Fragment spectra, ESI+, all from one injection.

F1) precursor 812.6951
264.268 18 C18H34N+
614.621 12
632.632 42 C42H82NO2+
650.644 6
794.684 100 C48H92NO7+ (loss of H2O)
812.687 100
Assignment: C48H93NO8, [M+H]+: HexCer 18:1;O2/24:0 or an isomer (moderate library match). Eluted at 8.4 min.

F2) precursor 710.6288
239.239 1
310.315 1
367.329 1
369.350 10 C27H45+
395.366 1
409.327 2
411.346 21 C25H47O4+
413.268 1
413.381 1
437.360 16 C27H49O4+
439.377 2 C27H51O4+
465.392 3 C29H53O4+
493.417 2
521.460 3 C33H61O4+
523.463 2
523.486 1
549.481 3
577.515 9 C37H69O4+
669.238 1
675.554 1
675.616 3 C43H81NO4+•
680.621 4 C42H82NO5+ (loss of CH2O)
692.616 1 C43H82NO5+ (loss of H2O)
692.644 1
692.693 4
693.441 1
693.605 1 C43H81O6+ (loss of NH3)
710.631 100 C43H84NO6+ precursor
Assignment: The ion is C43H84NO6+. Eluted at 9.2 min.

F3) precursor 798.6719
149.024 17 C8H5O3+
167.033 8 C8H7O4+
250.256 6
261.153 3
264.269 10 C18H34N+
279.160 8 C16H23O4+
391.284 100 C24H39O4+
408.315 5
600.605 9 C41H78NO+
618.615 44 C41H80NO2+
636.629 5 C41H82NO3+
780.669 91 C47H90NO7+ (loss of H2O)
798.676 64 C47H92NO8+ precursor
Assignment: Ion C47H92NO8+, likely [M+H]+ of C47H91NO8; structure open. Eluted at 8.2 min.

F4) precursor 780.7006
223.046 2
462.287 1
463.301 1
467.399 2
473.338 1
474.317 2
475.323 2
475.346 4
481.425 10 C30H57O4+
493.418 3
495.444 3 C31H59O4+
507.438 16 C32H59O4+
509.453 8 C32H61O4+
521.455 11 C33H61O4+
523.475 8 C33H63O4+
535.470 7 C34H63O4+
537.477 4
537.504 1
549.488 2 C35H65O4+
563.502 5 C36H67O4+
565.516 1 C36H69O4+
577.518 3 C37H69O4+
591.543 3
727.613 3
745.618 11
763.615 1
763.645 2
780.704 100 C48H94NO6+ precursor
Assignment: The ion is C48H94NO6+. Eluted at 9.9 min.

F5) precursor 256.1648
59.053 7
77.038 3
84.084 8
85.040 9 C3H5N2O+
88.114 3
89.062 5
105.034 24 C7H5O+
113.952 4
117.092 3
127.049 3
127.087 26 C6H11N2O+
133.086 7
154.978 6
155.044 3
155.081 4 C7H11N2O2+
163.076 81 C10H11O2+ (loss of C2H11N3O)
173.130 3
197.091 6
214.154 15 C10H20N3O2+ (loss of C2H2O)
221.152 3
239.139 100 C12H19N2O3+ (loss of NH3)
256.166 59 C12H22N3O3+ precursor
Assignment: Ion formula probably C12H22N3O3+. Eluted at 18.3 min.

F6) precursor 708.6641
59.064 23
60.085 9
88.113 6
369.351 100 C27H45+
593.567 3
Assignment: Fragments are those of a cholesteryl ester. Mass fits CE 21:2, C48H82O2, as [M+NH4]+. The chain is known only by its carbons and double bonds. Eluted at 10.7 min.

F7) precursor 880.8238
551.502 4 C35H67O4+
579.534 46 C37H71O4+
593.549 4 C38H73O4+
607.562 31 C39H75O4+
880.829 100 C55H110NO6+ precursor
Assignment: Ion C55H110NO6+, likely [M+NH4]+ of C55H106O6; structure open. Eluted at 11.0 min.

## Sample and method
Source: Homo sapiens
Sample: clinical group: scleroderma with PAH; treatment: rest; material: plasma; method: reversed-phase LC-MS, positive mode, QTOF
Dataset: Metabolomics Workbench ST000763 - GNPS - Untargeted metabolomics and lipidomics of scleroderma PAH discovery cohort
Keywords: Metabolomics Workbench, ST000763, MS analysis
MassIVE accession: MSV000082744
